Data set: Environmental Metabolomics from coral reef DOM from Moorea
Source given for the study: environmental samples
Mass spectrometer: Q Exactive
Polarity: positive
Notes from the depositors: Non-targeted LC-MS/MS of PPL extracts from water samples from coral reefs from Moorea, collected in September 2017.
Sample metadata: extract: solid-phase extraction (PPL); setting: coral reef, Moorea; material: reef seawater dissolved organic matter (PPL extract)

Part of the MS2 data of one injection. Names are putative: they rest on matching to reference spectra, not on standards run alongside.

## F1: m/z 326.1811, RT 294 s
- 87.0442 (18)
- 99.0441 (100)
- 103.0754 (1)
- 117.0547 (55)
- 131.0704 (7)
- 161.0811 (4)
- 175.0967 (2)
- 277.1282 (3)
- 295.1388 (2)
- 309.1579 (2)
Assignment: C13H28NO8+; most likely C13H24O8 as [M+NH4]+. No structure assigned. Class: Carboxylic acids and derivatives.
Chance of each structure for C13H24O8 [M+NH4]+: COC(=O)CCOCCOCCOCCOCCC(=O)O (26%); COC(=O)CCOCCOCCOCCOCC(=O)OC (16%); something else (58%)
Peak formulas, by exact mass: 87.0442 = C4H7O2+; 99.0441 = C5H7O2+; 117.0547 = C5H9O3+; 131.0704 = C6H11O3+

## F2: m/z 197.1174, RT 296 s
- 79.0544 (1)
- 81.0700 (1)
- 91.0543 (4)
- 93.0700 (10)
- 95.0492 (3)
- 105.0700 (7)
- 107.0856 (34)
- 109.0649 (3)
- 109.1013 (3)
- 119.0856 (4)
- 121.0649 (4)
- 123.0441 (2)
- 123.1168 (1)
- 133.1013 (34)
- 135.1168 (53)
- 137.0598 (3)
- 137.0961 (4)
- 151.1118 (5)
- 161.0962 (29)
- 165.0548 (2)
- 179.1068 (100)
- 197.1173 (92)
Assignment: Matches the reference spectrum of Loliolide. Formula C11H16O3, ion [M+H]+, structure CC1(C)CC(O)CC2(C)OC(=O)C=C12.
Peak formulas, by exact mass: 79.0544 = C6H7+; 81.0700 = C6H9+; 91.0543 = C7H7+; 93.0700 = C7H9+; 95.0492 = C6H7O+; 105.0700 = C8H9+ (loss of C3H8O3); 107.0856 = C8H11+ (loss of C3H6O3); 109.0649 = C7H9O+ (loss of C4H8O2); 109.1013 = C8H13+ (loss of C3H4O3); 119.0856 = C9H11+ (loss of C2H6O3); 121.0649 = C8H9O+ (loss of C3H8O2); 123.0441 = C7H7O2+ (loss of C4H10O); 123.1168 = C9H15+ (loss of C2H2O3); 133.1013 = C10H13+ (loss of CH2O2 + H2O); 135.1168 = C10H15+ (loss of CH2O3); 137.0598 = C8H9O2+ (loss of C3H8O); 137.0961 = C9H13O+ (loss of C2H4O2); 151.1118 = C10H15O+ (loss of CH2O2); 161.0962 = C11H13O+ (loss of 2 H2O); 179.1068 = C11H15O2+ (loss of H2O); 197.1173 = C11H17O3+ (precursor)

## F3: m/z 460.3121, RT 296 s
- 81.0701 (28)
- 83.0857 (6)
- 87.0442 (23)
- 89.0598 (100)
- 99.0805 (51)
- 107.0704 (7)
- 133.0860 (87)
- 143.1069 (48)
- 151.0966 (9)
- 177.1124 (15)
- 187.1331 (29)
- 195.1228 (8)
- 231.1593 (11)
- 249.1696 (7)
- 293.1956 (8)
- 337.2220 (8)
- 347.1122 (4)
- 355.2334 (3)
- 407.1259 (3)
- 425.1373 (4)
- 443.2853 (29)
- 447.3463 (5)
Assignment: C20H46NO10+; most likely C20H42O10 as [M+NH4]+. No structure assigned. Class: Organooxygen compounds.
Peak formulas, by exact mass: 81.0701 = C6H9+; 83.0857 = C6H11+; 87.0442 = C4H7O2+; 89.0598 = C4H9O2+; 99.0805 = C6H11O+; 107.0704 = C4H11O3+; 133.0860 = C6H13O3+; 143.1069 = C8H15O2+; 151.0966 = C6H15O4+; 177.1124 = C8H17O4+; 187.1331 = C10H19O3+; 195.1228 = C8H19O5+; 231.1593 = C12H23O4+; 249.1696 = C12H25O5+; 443.2853 = C20H43O10+ (loss of NH3)

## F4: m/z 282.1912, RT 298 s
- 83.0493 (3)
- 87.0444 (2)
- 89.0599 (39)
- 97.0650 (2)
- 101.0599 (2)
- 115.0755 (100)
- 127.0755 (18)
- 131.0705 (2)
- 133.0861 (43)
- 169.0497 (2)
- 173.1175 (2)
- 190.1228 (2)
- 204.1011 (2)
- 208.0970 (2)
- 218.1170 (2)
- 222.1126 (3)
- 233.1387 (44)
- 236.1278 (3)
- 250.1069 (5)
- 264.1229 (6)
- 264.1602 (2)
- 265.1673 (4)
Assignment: C12H28NO6+; most likely C12H24O6 as [M+NH4]+. No structure assigned.
Peak formulas, by exact mass: 89.0599 = C4H9O2+; 115.0755 = C6H11O2+; 127.0755 = C7H11O2+; 133.0861 = C6H13O3+; 233.1387 = C11H21O5+ (loss of CH7NO)

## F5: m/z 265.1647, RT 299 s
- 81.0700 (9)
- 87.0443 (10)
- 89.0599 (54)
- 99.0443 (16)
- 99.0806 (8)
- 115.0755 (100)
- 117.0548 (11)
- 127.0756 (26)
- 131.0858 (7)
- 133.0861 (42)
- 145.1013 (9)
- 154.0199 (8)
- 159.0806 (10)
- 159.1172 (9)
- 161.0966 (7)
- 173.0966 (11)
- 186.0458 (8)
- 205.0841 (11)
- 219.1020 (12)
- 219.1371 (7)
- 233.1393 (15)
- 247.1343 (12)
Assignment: Composition C12H25O6+; not identified further.
Peak formulas, by exact mass: 81.0700 = C6H9+; 87.0443 = C4H7O2+; 89.0599 = C4H9O2+; 99.0443 = C5H7O2+; 99.0806 = C6H11O+; 115.0755 = C6H11O2+; 117.0548 = C5H9O3+; 127.0756 = C7H11O2+; 131.0858 = C10H11+; 133.0861 = C6H13O3+; 145.1013 = C11H13+; 161.0966 = C11H13O+; 233.1393 = C11H21O5+ (loss of CH4O)

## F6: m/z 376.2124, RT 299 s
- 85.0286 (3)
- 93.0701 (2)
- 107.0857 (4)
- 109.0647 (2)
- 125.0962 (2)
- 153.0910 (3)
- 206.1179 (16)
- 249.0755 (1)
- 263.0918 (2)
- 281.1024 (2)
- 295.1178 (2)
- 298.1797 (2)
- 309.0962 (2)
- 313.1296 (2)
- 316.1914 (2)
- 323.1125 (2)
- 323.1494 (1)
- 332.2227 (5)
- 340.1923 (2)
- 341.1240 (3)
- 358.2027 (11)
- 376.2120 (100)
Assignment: C21H30NO5+; most likely C21H29NO5 as [M+H]+. No structure assigned.
Peak formulas, by exact mass: 85.0286 = C4H5O2+; 93.0701 = C7H9+; 107.0857 = C8H11+; 109.0647 = C7H9O+; 125.0962 = C8H13O+; 153.0910 = C9H13O2+; 206.1179 = C12H16NO2+; 249.0755 = C13H13O5+; 263.0918 = C14H15O5+; 298.1797 = C19H24NO2+ (loss of C2H6O3); 316.1914 = C19H26NO3+ (loss of C2H4O2); 332.2227 = C20H30NO3+ (loss of CO2); 340.1923 = C21H26NO3+ (loss of 2 H2O); 358.2027 = C21H28NO4+ (loss of H2O); 376.2120 = C21H30NO5+ (precursor)

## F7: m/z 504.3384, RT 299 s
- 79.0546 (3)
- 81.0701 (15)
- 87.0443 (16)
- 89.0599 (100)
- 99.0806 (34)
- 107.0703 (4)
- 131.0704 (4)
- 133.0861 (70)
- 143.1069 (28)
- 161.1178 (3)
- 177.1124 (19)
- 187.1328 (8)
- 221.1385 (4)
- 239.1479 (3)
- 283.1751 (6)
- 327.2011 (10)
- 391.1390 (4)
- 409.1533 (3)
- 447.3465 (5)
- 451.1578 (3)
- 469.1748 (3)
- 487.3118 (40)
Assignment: C22H50NO11+; most likely C22H46O11 as [M+NH4]+. No structure assigned. Class: Organooxygen compounds.
Peak formulas, by exact mass: 81.0701 = C6H9+; 87.0443 = C4H7O2+; 89.0599 = C4H9O2+; 99.0806 = C6H11O+; 133.0861 = C6H13O3+; 143.1069 = C8H15O2+; 177.1124 = C8H17O4+; 187.1328 = C10H19O3+; 283.1751 = C12H27O7+; 327.2011 = C14H31O8+; 487.3118 = C22H47O11+ (loss of NH3)

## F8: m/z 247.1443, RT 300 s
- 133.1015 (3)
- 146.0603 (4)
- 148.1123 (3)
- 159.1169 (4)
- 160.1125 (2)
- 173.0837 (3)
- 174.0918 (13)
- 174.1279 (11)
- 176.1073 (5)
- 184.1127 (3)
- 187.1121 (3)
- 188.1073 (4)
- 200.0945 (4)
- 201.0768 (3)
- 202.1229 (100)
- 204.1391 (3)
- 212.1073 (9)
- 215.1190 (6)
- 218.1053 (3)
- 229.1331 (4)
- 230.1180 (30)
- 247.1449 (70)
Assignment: Composition C14H19N2O2+; not identified further.
Peak formulas, by exact mass: 174.0918 = C11H12NO+ (loss of C3H7NO); 174.1279 = C12H16N+ (loss of C2H3NO2); 176.1073 = C11H14NO+ (loss of C3H5NO); 202.1229 = C13H16NO+ (loss of CH3NO); 212.1073 = C14H14NO+ (loss of H2O + NH3); 215.1190 = C13H15N2O+ (loss of CH4O); 230.1180 = C14H16NO2+ (loss of NH3); 247.1449 = C14H19N2O2+ (precursor)

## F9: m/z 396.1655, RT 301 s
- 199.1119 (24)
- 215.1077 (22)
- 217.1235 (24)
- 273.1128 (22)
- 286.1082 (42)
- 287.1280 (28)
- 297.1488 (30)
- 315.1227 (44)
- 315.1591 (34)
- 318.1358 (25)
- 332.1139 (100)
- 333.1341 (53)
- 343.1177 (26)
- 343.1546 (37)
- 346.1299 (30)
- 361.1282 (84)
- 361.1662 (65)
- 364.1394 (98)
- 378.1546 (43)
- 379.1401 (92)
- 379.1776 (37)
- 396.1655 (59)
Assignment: Tentative composition C19H26NO8+.
Peak formulas, by exact mass: 199.1119 = C14H15O+; 215.1077 = C14H15O2+; 217.1235 = C14H17O2+; 273.1128 = C16H17O4+; 286.1082 = C16H16NO4+; 287.1280 = C17H19O4+; 315.1227 = C18H19O5+ (loss of CH7NO3); 332.1139 = C17H18NO6+ (loss of C2H8O2); 333.1341 = C18H21O6+ (loss of CH5NO2); 343.1177 = C19H19O6+ (loss of 2 H2O + NH3); 346.1299 = C18H20NO6+ (loss of CH6O2); 361.1282 = C19H21O7+ (loss of H2O + NH3); 364.1394 = C18H22NO7+ (loss of CH4O); 378.1546 = C19H24NO7+ (loss of H2O); 379.1401 = C19H23O8+ (loss of NH3); 396.1655 = C19H26NO8+ (precursor)

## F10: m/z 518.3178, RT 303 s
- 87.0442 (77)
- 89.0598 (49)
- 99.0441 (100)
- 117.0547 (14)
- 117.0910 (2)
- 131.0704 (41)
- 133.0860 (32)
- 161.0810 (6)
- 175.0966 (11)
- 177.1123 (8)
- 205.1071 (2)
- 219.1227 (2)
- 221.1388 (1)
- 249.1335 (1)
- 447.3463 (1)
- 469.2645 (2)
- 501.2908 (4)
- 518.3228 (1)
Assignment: C22H48NO12+; most likely C22H44O12 as [M+NH4]+. No structure assigned. Class: Carboxylic acids and derivatives.
Chance of each structure for C22H44O12 [M+NH4]+: COC(=O)CCOCCOCCOCCOCCOCCOCCOCCOCCOCCO (47%); COCCOCCOCCOCCOCCOCCOCCOCCOCCOCCC(=O)O (4%); something else (49%)
Peak formulas, by exact mass: 87.0442 = C4H7O2+; 89.0598 = C4H9O2+; 99.0441 = C5H7O2+; 117.0547 = C5H9O3+; 131.0704 = C6H11O3+; 133.0860 = C6H13O3+; 161.0810 = C7H13O4+; 175.0966 = C8H15O4+; 177.1123 = C8H17O4+; 518.3228 = C22H48NO12+ (precursor)

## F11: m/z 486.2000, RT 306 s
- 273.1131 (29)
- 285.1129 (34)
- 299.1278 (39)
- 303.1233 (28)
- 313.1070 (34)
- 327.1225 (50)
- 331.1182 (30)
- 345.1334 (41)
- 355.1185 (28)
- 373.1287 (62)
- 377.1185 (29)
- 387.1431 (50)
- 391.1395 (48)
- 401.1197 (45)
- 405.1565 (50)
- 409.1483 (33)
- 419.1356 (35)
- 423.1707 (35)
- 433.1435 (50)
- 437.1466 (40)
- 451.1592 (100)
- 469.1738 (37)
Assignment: C22H32NO11+; most likely C22H28O11 as [M+NH4]+. No structure assigned.
Peak formulas, by exact mass: 273.1131 = C16H17O4+; 303.1233 = C17H19O5+; 327.1225 = C19H19O5+; 345.1334 = C19H21O6+; 355.1185 = C20H19O6+; 373.1287 = C20H21O7+; 387.1431 = C21H23O7+ (loss of CH9NO4); 391.1395 = C20H23O8+ (loss of C2H9NO3); 405.1565 = C21H25O8+ (loss of CH7NO3); 409.1483 = C20H25O9+ (loss of C2H7NO2); 419.1356 = C21H23O9+ (loss of CH9NO2); 437.1466 = C21H25O10+ (loss of CH7NO); 451.1592 = C22H27O10+ (loss of H2O + NH3)

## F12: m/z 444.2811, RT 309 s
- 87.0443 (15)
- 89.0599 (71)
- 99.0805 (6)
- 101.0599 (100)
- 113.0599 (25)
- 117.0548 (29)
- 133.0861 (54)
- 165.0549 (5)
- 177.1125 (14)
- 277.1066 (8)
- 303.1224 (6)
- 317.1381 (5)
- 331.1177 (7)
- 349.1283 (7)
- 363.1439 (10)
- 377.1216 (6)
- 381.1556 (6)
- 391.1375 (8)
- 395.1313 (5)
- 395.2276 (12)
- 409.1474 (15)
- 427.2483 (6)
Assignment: C19H42NO10+; most likely C19H38O10 as [M+NH4]+. No structure assigned.
Chance of each structure for C19H38O10 [M+NH4]+: COC(=O)CCCOCCOCCOCCOCCOCCOCCOCCO (in silico) (7%); CCOC(=O)CCOCCOCCOCCOCCOCCOCCOCCO (6%); something else (87%)
Peak formulas, by exact mass: 87.0443 = C4H7O2+; 89.0599 = C4H9O2+; 99.0805 = C6H11O+; 101.0599 = C5H9O2+; 113.0599 = C6H9O2+; 117.0548 = C5H9O3+; 133.0861 = C6H13O3+; 165.0549 = C9H9O3+; 177.1125 = C8H17O4+; 395.2276 = C18H35O9+ (loss of CH7NO)

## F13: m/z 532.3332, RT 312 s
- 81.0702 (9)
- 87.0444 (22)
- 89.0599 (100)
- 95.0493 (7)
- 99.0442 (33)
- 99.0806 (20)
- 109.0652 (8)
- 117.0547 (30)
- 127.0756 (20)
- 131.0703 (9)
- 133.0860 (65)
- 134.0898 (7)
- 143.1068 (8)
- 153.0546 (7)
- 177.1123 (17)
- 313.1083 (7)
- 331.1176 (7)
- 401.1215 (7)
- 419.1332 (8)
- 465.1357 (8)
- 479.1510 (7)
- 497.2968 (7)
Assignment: C23H50NO12+; most likely C23H46O12 as [M+NH4]+. No structure assigned.
Peak formulas, by exact mass: 81.0702 = C6H9+; 87.0444 = C4H7O2+; 89.0599 = C4H9O2+; 95.0493 = C6H7O+; 99.0442 = C5H7O2+; 99.0806 = C6H11O+; 109.0652 = C7H9O+; 117.0547 = C5H9O3+; 127.0756 = C7H11O2+; 131.0703 = C6H11O3+; 133.0860 = C6H13O3+; 143.1068 = C8H15O2+; 153.0546 = C8H9O3+; 177.1123 = C8H17O4+; 497.2968 = C23H45O11+ (loss of H2O + NH3)

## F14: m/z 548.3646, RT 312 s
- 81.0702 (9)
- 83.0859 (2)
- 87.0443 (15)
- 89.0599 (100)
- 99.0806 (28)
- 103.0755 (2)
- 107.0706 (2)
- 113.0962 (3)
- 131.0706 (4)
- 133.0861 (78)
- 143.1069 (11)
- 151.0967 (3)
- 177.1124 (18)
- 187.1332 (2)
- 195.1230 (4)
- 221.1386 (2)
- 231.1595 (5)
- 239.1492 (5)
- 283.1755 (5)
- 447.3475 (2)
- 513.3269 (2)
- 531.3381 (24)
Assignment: C24H54NO12+; most likely C24H50O12 as [M+NH4]+. No structure assigned. Class: Organooxygen compounds.
Peak formulas, by exact mass: 81.0702 = C6H9+; 87.0443 = C4H7O2+; 89.0599 = C4H9O2+; 99.0806 = C6H11O+; 131.0706 = C6H11O3+; 133.0861 = C6H13O3+; 143.1069 = C8H15O2+; 177.1124 = C8H17O4+; 195.1230 = C8H19O5+; 231.1595 = C12H23O4+; 239.1492 = C10H23O6+; 283.1755 = C12H27O7+; 531.3381 = C24H51O12+ (loss of NH3)

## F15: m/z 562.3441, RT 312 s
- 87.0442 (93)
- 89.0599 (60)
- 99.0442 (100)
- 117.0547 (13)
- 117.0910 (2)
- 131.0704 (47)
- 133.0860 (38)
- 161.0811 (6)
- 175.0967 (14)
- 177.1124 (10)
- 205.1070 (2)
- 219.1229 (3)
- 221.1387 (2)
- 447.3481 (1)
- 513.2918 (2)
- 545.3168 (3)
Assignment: C24H52NO13+; most likely C24H48O13 as [M+NH4]+. No structure assigned.
Chance of each structure for C24H48O13 [M+NH4]+: COC(=O)CCOCCOCCOCCOCCOCCOCCOCCOCCOCCOCCO (47%); something else (53%)
Peak formulas, by exact mass: 87.0442 = C4H7O2+; 89.0599 = C4H9O2+; 99.0442 = C5H7O2+; 117.0547 = C5H9O3+; 131.0704 = C6H11O3+; 133.0860 = C6H13O3+; 161.0811 = C7H13O4+; 175.0967 = C8H15O4+; 177.1124 = C8H17O4+

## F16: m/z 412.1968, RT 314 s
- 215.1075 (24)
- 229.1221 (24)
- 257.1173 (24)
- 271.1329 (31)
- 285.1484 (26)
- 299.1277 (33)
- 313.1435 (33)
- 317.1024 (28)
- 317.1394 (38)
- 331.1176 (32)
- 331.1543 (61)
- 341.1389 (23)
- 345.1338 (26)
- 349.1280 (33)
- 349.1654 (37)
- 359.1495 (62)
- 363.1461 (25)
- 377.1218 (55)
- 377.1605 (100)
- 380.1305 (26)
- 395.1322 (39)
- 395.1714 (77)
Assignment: C20H30NO8+; most likely C20H26O8 as [M+NH4]+. No structure assigned.
Peak formulas, by exact mass: 215.1075 = C14H15O2+; 229.1221 = C15H17O2+; 271.1329 = C17H19O3+; 285.1484 = C18H21O3+; 299.1277 = C18H19O4+; 313.1435 = C19H21O4+ (loss of CH9NO4); 317.1024 = C17H17O6+ (loss of C3H13NO2); 317.1394 = C18H21O5+ (loss of C2H9NO3); 331.1176 = C18H19O6+ (loss of C2H11NO2); 331.1543 = C19H23O5+ (loss of CH7NO3); 341.1389 = C20H21O5+ (loss of H9NO3); 345.1338 = C19H21O6+ (loss of CH9NO2); 349.1280 = C18H21O7+ (loss of C2H9NO); 349.1654 = C19H25O6+ (loss of CH5NO2); 359.1495 = C20H23O6+ (loss of 2 H2O + NH3); 377.1605 = C20H25O7+ (loss of H2O + NH3); 395.1714 = C20H27O8+ (loss of NH3)

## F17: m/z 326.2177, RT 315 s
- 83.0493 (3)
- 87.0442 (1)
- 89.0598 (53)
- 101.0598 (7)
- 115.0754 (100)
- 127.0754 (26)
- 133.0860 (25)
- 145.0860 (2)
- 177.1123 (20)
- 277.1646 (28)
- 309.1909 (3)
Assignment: C14H32NO7+; most likely C14H28O7 as [M+NH4]+. No structure assigned.
Peak formulas, by exact mass: 89.0598 = C4H9O2+; 101.0598 = C5H9O2+; 115.0754 = C6H11O2+; 127.0754 = C7H11O2+; 133.0860 = C6H13O3+; 177.1123 = C8H17O4+; 277.1646 = C13H25O6+ (loss of CH7NO)

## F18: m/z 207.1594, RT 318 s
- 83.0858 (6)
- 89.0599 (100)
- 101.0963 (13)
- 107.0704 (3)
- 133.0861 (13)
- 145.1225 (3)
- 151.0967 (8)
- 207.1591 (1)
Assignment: Composition C10H23O4+; not identified further.
Peak formulas, by exact mass: 83.0858 = C6H11+; 89.0599 = C4H9O2+; 101.0963 = C6H13O+; 133.0861 = C6H13O3+ (loss of C4H10O); 151.0967 = C6H15O4+ (loss of C4H8); 207.1591 = C10H23O4+ (precursor)

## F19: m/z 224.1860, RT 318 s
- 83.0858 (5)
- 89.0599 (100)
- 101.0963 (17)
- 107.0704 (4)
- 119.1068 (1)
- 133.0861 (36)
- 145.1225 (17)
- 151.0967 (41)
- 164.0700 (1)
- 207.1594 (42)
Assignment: C10H22O4, seen as [M+NH4]+; assigned to Triethylene glycol monobutyl ether, CCCCOCCOCCOCCO. Class: Organooxygen compounds.
Chance of each structure for C10H22O4 [M+NH4]+: Triethylene glycol monobutyl ether, CCCCOCCOCCOCCO (96%); something else (4%)
Peak formulas, by exact mass: 83.0858 = C6H11+; 89.0599 = C4H9O2+ (piece *CCOCCO); 101.0963 = C6H13O+ (piece *CCOCCCC); 107.0704 = C4H11O3+ (piece *OCCOCCO); 145.1225 = C8H17O2+ (piece *CCOCCOCCCC); 151.0967 = C6H15O4+ (piece *OCCOCCOCCO); 207.1594 = C10H23O4+ (loss of NH3)

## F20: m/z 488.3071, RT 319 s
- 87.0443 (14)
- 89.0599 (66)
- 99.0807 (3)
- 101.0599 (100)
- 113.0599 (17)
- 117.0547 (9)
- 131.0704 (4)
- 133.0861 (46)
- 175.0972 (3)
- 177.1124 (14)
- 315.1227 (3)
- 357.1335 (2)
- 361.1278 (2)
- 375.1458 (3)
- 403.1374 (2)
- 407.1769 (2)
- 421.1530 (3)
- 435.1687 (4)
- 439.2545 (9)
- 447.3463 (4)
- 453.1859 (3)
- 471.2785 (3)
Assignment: C21H46NO11+; most likely C21H42O11 as [M+NH4]+. No structure assigned.
Peak formulas, by exact mass: 87.0443 = C4H7O2+; 89.0599 = C4H9O2+; 101.0599 = C5H9O2+; 113.0599 = C6H9O2+; 117.0547 = C5H9O3+; 133.0861 = C6H13O3+; 177.1124 = C8H17O4+; 439.2545 = C20H39O10+ (loss of CH7NO)

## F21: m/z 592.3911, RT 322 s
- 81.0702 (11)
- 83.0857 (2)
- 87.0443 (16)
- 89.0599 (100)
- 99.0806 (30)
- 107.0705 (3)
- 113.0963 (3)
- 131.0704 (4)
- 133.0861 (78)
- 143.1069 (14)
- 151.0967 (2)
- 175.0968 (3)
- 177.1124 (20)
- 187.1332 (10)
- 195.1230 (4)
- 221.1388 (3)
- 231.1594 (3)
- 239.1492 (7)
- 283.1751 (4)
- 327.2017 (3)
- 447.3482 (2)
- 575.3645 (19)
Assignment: C26H58NO13+; most likely C26H54O13 as [M+NH4]+. No structure assigned. Class: Organooxygen compounds.
Peak formulas, by exact mass: 81.0702 = C6H9+; 87.0443 = C4H7O2+; 89.0599 = C4H9O2+; 99.0806 = C6H11O+; 131.0704 = C6H11O3+; 133.0861 = C6H13O3+; 143.1069 = C8H15O2+; 177.1124 = C8H17O4+; 187.1332 = C10H19O3+; 239.1492 = C10H23O6+; 283.1751 = C12H27O7+; 575.3645 = C26H55O13+ (loss of NH3)

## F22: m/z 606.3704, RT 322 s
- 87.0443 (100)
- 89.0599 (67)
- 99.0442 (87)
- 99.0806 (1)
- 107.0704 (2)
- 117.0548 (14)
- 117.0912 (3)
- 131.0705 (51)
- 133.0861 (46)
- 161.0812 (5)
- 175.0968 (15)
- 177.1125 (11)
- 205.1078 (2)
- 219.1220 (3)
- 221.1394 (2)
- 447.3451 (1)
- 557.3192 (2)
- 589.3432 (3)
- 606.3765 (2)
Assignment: C26H56NO14+; most likely C26H52O14 as [M+NH4]+. No structure assigned.
Chance of each structure for C26H52O14 [M+NH4]+: CC(=O)OCCOCCOCCOCCOCCOCCOCCOCCOCCOCCOCCOCCO (in silico) (23%); something else (77%)
Peak formulas, by exact mass: 87.0443 = C4H7O2+; 89.0599 = C4H9O2+; 99.0442 = C5H7O2+; 117.0548 = C5H9O3+; 131.0705 = C6H11O3+; 133.0861 = C6H13O3+; 161.0812 = C7H13O4+; 175.0968 = C8H15O4+; 177.1125 = C8H17O4+; 606.3765 = C26H56NO14+ (precursor)

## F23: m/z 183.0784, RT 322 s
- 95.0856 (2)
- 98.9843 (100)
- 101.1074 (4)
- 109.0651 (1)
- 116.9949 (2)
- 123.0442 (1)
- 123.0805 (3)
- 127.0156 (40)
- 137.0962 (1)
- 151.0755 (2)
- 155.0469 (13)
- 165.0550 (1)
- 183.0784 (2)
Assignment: C6H15O4P, seen as [M+H]+; assigned to Triethyl phosphate, CCOP(=O)(OCC)OCC.
Chance of each structure for C6H15O4P [M+H]+: Triethyl phosphate, CCOP(=O)(OCC)OCC (98%); something else (2%)
Peak formulas, by exact mass: 98.9843 = H4O4P+ (loss of C6H12); 127.0156 = C2H8O4P+ (loss of C4H8); 155.0469 = C4H12O4P+ (loss of C2H4); 183.0784 = C6H16O4P+ (precursor)

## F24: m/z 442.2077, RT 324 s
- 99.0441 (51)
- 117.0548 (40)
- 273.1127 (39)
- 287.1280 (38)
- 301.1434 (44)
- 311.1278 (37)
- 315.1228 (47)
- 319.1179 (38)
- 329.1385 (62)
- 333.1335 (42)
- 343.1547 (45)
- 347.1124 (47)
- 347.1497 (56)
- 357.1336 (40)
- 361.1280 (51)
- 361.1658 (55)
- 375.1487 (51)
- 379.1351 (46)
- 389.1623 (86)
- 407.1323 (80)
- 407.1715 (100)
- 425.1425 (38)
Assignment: C21H32NO9+; most likely C21H28O9 as [M+NH4]+. No structure assigned.
Peak formulas, by exact mass: 99.0441 = C5H7O2+; 117.0548 = C5H9O3+; 301.1434 = C18H21O4+; 311.1278 = C19H19O4+; 315.1228 = C18H19O5+; 329.1385 = C19H21O5+; 333.1335 = C18H21O6+; 343.1547 = C20H23O5+ (loss of CH9NO4); 347.1124 = C18H19O7+ (loss of C3H13NO2); 347.1497 = C19H23O6+ (loss of C2H9NO3); 357.1336 = C20H21O6+ (loss of CH11NO3); 361.1280 = C19H21O7+ (loss of C2H11NO2); 361.1658 = C20H25O6+ (loss of CH7NO3); 407.1715 = C21H27O8+ (loss of H2O + NH3)

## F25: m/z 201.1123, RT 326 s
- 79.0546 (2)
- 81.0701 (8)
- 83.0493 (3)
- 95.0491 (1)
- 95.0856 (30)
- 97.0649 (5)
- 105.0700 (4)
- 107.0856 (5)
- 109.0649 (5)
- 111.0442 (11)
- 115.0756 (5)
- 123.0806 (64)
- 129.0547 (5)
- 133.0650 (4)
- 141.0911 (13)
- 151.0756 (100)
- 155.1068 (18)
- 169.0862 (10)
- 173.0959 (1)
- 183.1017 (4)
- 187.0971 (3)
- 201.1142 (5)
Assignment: Composition C10H17O4+; not identified further. Possibly formed in the source.
Peak formulas, by exact mass: 81.0701 = C6H9+; 95.0856 = C7H11+; 97.0649 = C6H9O+; 105.0700 = C8H9+ (loss of C2H8O4); 107.0856 = C8H11+ (loss of C2H6O4); 109.0649 = C7H9O+ (loss of C3H8O3); 111.0442 = C6H7O2+ (loss of C4H10O2); 115.0756 = C6H11O2+ (loss of C4H6O2); 123.0806 = C8H11O+ (loss of C2H6O3); 129.0547 = C6H9O3+ (loss of C4H8O); 133.0650 = C9H9O+ (loss of CH8O3); 141.0911 = C8H13O2+ (loss of C2H4O2); 151.0756 = C9H11O2+ (loss of CH6O2); 155.1068 = C9H15O2+ (loss of CH2O2); 169.0862 = C9H13O3+ (loss of CH4O); 183.1017 = C10H15O3+ (loss of H2O); 201.1142 = C10H17O4+ (precursor)
